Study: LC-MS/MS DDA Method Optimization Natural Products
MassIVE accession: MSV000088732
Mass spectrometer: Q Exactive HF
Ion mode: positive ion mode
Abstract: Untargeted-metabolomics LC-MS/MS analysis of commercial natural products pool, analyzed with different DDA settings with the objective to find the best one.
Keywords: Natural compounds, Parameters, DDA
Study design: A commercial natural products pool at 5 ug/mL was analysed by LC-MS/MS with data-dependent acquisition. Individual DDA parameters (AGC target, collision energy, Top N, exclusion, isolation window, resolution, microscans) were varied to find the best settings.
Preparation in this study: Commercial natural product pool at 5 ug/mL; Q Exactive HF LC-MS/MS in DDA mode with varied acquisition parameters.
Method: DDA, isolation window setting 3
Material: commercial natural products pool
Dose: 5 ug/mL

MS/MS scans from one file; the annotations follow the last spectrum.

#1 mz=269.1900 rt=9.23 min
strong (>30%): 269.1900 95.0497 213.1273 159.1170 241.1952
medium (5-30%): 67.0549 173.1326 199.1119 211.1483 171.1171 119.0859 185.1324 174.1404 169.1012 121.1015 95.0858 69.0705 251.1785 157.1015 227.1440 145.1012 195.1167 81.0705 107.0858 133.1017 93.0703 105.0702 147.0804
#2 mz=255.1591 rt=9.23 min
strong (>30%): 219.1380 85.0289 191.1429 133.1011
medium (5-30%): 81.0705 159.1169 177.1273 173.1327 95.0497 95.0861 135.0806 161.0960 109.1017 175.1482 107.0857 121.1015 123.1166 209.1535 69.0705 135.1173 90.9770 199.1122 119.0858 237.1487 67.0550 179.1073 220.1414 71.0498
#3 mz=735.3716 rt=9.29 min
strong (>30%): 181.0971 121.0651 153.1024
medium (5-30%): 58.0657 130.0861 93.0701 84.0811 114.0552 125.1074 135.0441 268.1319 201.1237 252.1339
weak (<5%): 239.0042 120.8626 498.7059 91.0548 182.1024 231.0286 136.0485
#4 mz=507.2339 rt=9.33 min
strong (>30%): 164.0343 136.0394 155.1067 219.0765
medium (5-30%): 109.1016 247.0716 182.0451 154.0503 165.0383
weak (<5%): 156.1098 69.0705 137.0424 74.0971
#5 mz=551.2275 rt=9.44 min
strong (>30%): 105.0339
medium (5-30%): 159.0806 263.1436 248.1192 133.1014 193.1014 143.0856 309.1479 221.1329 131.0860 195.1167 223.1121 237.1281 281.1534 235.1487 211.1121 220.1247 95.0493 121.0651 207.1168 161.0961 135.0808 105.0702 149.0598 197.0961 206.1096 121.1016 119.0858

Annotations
1 (269.1900): The ion is C19H25O+.
Assigned peaks: 67.0549 = C5H7+ | 69.0705 = C5H9+ | 81.0705 = C6H9+ | 93.0703 = C7H9+ | 95.0497 = C6H7O+ | 95.0858 = C7H11+ | 105.0702 = C8H9+ | 107.0858 = C8H11+ | 119.0859 = C9H11+ | 121.1015 = C9H13+ | 133.1017 = C10H13+ | 145.1012 = C11H13+ | 147.0804 = C10H11O+ | 157.1015 = C12H13+ | 159.1170 = C12H15+ | 169.1012 = C13H13+ | 171.1171 = C13H15+ loss of C6H10O | 173.1326 = C13H17+ loss of C6H8O | 174.1404 = C13H18+• | 185.1324 = C14H17+ loss of C5H8O | 195.1167 = C15H15+ loss of C4H10O | 199.1119 = C14H15O+ loss of C5H10 | 211.1483 = C16H19+ loss of C3H6O | 213.1273 = C15H17O+ loss of C4H8 | 227.1440 = C16H19O+ loss of C3H6 | 241.1952 = C18H25+ loss of CO | 269.1900 = C19H25O+ precursor
2 (255.1591): Ion C14H23O4+, likely [M+H]+ of C14H22O4; structure open. (p = 0.86).
Assigned peaks: 67.0550 = C5H7+ | 69.0705 = C5H9+ | 71.0498 = C4H7O+ | 81.0705 = C6H9+ | 85.0289 = C4H5O2+ | 95.0497 = C6H7O+ | 95.0861 = C7H11+ | 107.0857 = C8H11+ | 109.1017 = C8H13+ | 119.0858 = C9H11+ | 121.1015 = C9H13+ | 123.1166 = C9H15+ | 133.1011 = C10H13+ | 135.0806 = C9H11O+ | 135.1173 = C10H15+ | 159.1169 = C12H15+ loss of C2H8O4 | 161.0960 = C11H13O+ loss of C3H10O3 | 173.1327 = C13H17+ loss of CH6O4 | 175.1482 = C13H19+ loss of CH4O4 | 177.1273 = C12H17O+ loss of C2H6O3 | 179.1073 = C11H15O2+ loss of C3H8O2 | 191.1429 = C13H19O+ loss of CH2O2 + H2O | 209.1535 = C13H21O2+ loss of CH2O2 | 219.1380 = C14H19O2+ loss of 2 H2O | 237.1487 = C14H21O3+ loss of H2O
3 (735.3716): Ion C38H51N6O9+, likely [M+H]+ of C38H50N6O9; structure open. Class: Peptidomimetics. (p = 0.93).
Assigned peaks: 58.0657 = C3H8N+ | 84.0811 = C5H10N+ | 91.0548 = C7H7+ | 93.0701 = C7H9+ | 114.0552 = C5H8NO2+ | 121.0651 = C8H9O+ | 125.1074 = C7H13N2+ | 130.0861 = C6H12NO2+ | 135.0441 = C8H7O2+ | 153.1024 = C8H13N2O+ | 181.0971 = C9H13N2O2+ | 201.1237 = C9H17N2O3+ | 231.0286 = C12H7O5+
4 (507.2339): Ion C25H35N2O9+, likely [M+H]+ of C25H34N2O9; structure open. Class: Benzene and substituted derivatives.
Possible structures for C25H34N2O9 [M+H]+ (probability): Antimycin A4a, CCCCC1C(=O)OC(C)C(NC(=O)c2cccc(NC=O)c2O)C(=O)OC(C)C1OC(=O)C(C)C: 0.13 | Antimycin A4, CCCCC1C(=O)OC(C)C(NC(=O)c2cccc(NC=O)c2O)C(=O)OC(C)C1OC(=O)CCC: 0.11 | other: 0.76
Assigned peaks: 69.0705 = C5H9+ | 74.0971 = C4H12N+ | 109.1016 = C8H13+ | 136.0394 = C7H6NO2+ | 154.0503 = C7H8NO3+ | 155.1067 = C9H15O2+ | 164.0343 = C8H6NO3+ | 182.0451 = C8H8NO4+ | 219.0765 = C11H11N2O3+ | 247.0716 = C12H11N2O4+
5 (551.2275): The ion is C31H35O9+. (p = 0.99).
Possible structures (probability): Baccatin III, CC(=O)OC1C(=O)C2(C)C(O)CC3OCC3(OC(C)=O)C2C(OC(=O)c2ccccc2)C2(O)CC(O)C(C)=C1C2(C)C as [M+H-2H2O]+: 0.30 | CC(=O)OC1C(=O)C2(C)C=CC3OCC3(OC(C)=O)C2C(OC(=O)c2ccccc2)C2(O)CC(O)C(C)=C1C2(C)C as [M+H-H2O]+: 0.07 | other: 0.63
Assigned peaks: 95.0493 = C6H7O+ | 105.0339 = C7H5O+ | 105.0702 = C8H9+ | 119.0858 = C9H11+ | 121.0651 = C8H9O+ | 121.1016 = C9H13+ | 131.0860 = C10H11+ | 133.1014 = C10H13+ | 135.0808 = C9H11O+ | 143.0856 = C11H11+ | 149.0598 = C9H9O2+ | 159.0806 = C11H11O+ | 161.0961 = C11H13O+ | 193.1014 = C15H13+ | 195.1167 = C15H15+ | 197.0961 = C14H13O+ | 207.1168 = C16H15+ | 211.1121 = C15H15O+ | 221.1329 = C17H17+ | 223.1121 = C16H15O+ | 235.1487 = C18H19+ | 237.1281 = C17H17O+ | 248.1192 = C18H16O+• | 263.1436 = C19H19O+ | 281.1534 = C19H21O2+
